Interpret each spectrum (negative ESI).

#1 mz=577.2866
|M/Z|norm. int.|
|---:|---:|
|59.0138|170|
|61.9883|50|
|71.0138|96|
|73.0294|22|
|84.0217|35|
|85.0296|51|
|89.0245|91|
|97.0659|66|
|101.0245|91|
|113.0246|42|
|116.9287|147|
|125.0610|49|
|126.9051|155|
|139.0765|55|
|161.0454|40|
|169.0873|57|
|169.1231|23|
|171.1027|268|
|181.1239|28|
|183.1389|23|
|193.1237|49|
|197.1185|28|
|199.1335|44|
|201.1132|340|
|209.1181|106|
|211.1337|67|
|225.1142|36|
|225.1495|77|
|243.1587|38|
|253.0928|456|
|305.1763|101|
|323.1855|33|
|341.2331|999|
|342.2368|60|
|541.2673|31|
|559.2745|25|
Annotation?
Composition C27H45O13-; not identified further. CE 27.5.

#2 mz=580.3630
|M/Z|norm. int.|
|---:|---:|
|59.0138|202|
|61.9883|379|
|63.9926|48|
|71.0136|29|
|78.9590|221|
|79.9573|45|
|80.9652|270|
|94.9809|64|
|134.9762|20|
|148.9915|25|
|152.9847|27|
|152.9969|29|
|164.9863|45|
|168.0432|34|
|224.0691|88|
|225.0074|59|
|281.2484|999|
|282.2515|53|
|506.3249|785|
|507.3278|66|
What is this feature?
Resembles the [M+CH3COO]- spectrum of LPC 18:0 (m/z 582.3776); the precursor differs by -H2. So [M+CH3COO]- of C26H52NO7P. The link is tentative. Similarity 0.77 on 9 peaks. CE 27.5.

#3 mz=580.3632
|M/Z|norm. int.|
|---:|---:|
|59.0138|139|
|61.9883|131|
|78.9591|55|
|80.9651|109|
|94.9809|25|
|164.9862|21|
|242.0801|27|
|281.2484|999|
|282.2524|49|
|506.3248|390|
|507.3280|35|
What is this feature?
Composition C28H55NO9P-; not identified further. Likely class: Glycerophospholipids. CE 27.5.

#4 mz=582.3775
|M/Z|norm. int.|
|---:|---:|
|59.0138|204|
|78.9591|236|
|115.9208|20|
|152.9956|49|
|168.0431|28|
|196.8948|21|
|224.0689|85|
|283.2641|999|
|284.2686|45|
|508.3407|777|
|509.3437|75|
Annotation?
Lipid LPC 18:0 (C26H54NO7P, [M+CH3COO]-), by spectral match. The spectrum gives chain length, not branching or attachment site. (lysophosphatidylcholine). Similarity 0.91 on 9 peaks. CE 27.5.

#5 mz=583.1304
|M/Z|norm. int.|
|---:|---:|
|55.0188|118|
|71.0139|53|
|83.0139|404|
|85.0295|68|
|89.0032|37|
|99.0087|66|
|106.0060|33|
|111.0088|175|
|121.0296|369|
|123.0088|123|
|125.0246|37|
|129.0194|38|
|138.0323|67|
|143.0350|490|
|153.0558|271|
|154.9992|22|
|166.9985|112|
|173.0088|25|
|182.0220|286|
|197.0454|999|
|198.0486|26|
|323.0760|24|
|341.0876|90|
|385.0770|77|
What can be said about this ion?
C25H27O16-; most likely C25H28O16 as [M-H]-. No structure assigned. CE 27.5.

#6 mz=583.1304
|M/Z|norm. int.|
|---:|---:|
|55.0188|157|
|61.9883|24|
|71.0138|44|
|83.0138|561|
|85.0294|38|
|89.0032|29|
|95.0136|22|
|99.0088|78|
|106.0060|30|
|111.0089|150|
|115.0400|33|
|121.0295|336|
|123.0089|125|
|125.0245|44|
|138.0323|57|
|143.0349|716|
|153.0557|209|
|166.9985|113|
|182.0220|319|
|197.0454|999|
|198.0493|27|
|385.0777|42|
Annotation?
C25H27O16-; most likely C25H28O16 as [M-H]-. No structure assigned. CE 27.5.

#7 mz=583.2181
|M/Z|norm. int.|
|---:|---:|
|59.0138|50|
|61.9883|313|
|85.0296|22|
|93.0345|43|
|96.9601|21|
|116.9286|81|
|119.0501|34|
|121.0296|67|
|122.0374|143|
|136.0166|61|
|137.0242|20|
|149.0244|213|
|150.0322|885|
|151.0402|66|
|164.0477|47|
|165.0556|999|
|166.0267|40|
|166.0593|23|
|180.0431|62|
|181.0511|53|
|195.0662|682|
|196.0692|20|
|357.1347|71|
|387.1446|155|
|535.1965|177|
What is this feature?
Composition C31H35O11-; not identified further. Likely class: Furanoid lignans. CE 27.5.

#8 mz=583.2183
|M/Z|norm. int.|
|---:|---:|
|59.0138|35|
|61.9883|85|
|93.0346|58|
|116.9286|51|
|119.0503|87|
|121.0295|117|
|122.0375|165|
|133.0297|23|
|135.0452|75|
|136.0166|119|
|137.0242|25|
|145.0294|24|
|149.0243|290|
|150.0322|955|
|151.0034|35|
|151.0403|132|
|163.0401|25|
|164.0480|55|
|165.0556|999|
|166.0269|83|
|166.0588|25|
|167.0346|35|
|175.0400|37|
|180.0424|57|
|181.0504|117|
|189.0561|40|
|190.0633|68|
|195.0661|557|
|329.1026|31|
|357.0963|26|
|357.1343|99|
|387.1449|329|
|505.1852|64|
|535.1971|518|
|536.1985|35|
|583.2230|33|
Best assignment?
Composition C31H35O11-; not identified further. Likely class: Furanoid lignans. CE 27.5.

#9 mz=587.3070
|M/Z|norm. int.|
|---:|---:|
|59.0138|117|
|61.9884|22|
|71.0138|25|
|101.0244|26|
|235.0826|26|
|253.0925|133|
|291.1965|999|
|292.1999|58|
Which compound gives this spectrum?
Composition C29H47O12-; not identified further. Likely class: Fatty Acyls. CE 27.5.
Candidates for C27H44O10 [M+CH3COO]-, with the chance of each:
0.14 CCC=CCC1C(=O)C=CC1CCCCCCCC(=O)OCC(O)COC1OC(CO)C(O)C(O)C1O
0.86 not listed

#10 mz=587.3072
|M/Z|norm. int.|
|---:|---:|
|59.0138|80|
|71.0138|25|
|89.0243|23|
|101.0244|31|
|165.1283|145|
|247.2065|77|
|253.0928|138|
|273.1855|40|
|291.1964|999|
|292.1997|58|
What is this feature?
Composition C29H47O12-; not identified further. Likely class: Fatty Acyls. CE 27.5.
Candidates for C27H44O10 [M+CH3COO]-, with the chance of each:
0.14 CCC=CCC1C(=O)C=CC1CCCCCCCC(=O)OCC(O)COC1OC(CO)C(O)C(O)C1O
0.86 not listed

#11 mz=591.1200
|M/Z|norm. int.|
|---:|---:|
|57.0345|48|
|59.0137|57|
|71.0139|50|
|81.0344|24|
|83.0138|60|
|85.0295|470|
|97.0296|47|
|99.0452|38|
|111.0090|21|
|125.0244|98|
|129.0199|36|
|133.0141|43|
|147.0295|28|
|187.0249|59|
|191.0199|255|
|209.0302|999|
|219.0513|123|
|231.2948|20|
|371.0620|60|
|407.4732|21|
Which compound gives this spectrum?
C23H27O18-; most likely C23H28O18 as [M-H]-. No structure assigned. CE 27.5.

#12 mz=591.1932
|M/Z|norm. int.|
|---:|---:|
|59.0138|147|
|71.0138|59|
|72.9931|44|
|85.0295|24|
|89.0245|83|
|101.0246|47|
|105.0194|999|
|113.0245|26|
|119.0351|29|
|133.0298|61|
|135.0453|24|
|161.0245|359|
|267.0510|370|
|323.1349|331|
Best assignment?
Best ion formula, uncertain: C25H35O16-. CE 27.5.

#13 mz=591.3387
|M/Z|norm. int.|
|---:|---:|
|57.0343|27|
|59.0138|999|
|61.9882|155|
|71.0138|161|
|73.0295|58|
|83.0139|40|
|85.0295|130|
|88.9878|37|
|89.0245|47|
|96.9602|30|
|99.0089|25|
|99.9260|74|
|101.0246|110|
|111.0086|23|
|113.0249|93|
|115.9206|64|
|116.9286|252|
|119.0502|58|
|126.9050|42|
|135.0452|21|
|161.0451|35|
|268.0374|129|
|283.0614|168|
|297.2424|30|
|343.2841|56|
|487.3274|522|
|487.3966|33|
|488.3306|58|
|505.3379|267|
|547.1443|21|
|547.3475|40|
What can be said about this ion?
Composition C29H51O12-; not identified further. CE 27.5.

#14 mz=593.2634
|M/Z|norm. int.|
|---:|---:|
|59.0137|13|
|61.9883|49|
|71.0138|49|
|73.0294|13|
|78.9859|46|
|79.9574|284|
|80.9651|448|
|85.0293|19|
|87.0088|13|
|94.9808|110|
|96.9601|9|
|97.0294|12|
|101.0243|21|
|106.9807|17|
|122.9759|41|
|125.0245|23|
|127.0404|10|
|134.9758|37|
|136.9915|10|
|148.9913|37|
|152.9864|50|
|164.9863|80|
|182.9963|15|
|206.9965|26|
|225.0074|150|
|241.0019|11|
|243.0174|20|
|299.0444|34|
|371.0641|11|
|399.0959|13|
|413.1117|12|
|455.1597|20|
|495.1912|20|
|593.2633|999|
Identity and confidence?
Composition C27H45O12S-; not identified further. CE 27.5.

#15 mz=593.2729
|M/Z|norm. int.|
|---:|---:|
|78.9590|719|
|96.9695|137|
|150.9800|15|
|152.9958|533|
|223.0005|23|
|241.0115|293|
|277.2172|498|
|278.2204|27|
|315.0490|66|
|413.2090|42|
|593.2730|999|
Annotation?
[M-H]- of LPI 18:3, C27H47O12P (rule-based lipid annotation). CE 27.5.

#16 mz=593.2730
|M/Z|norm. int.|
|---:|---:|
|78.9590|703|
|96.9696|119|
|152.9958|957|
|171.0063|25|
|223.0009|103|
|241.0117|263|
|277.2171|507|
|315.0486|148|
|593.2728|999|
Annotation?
[M-H]- of LPI 18:3, C27H47O12P (rule-based lipid annotation). CE 27.5.

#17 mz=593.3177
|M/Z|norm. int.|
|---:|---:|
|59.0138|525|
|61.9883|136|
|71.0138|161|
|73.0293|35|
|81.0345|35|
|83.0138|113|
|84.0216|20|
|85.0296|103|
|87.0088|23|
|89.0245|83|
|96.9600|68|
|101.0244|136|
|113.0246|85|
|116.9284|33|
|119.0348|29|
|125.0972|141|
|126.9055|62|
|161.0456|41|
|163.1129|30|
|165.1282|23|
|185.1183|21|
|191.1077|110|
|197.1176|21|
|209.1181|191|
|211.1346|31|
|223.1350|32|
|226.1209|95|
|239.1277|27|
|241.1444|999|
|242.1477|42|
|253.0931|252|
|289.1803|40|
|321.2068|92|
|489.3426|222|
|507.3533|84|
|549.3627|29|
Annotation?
Composition C28H49O13-; not identified further. CE 27.5.

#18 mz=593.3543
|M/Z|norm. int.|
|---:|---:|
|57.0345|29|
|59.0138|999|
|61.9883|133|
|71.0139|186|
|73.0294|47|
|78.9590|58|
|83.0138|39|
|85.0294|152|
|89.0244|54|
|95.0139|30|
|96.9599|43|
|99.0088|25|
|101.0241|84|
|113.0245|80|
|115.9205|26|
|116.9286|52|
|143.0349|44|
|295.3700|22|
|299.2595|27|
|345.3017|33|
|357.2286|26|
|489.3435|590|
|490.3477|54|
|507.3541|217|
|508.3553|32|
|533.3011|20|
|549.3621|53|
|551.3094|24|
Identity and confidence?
Composition C29H53O12-; not identified further. CE 27.5.

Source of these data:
Study organism: Begonia cucullata
MS platform: Q Exactive
Study: Reference metabolome of Begonia cucullata, several tissues, redundant spectra removed
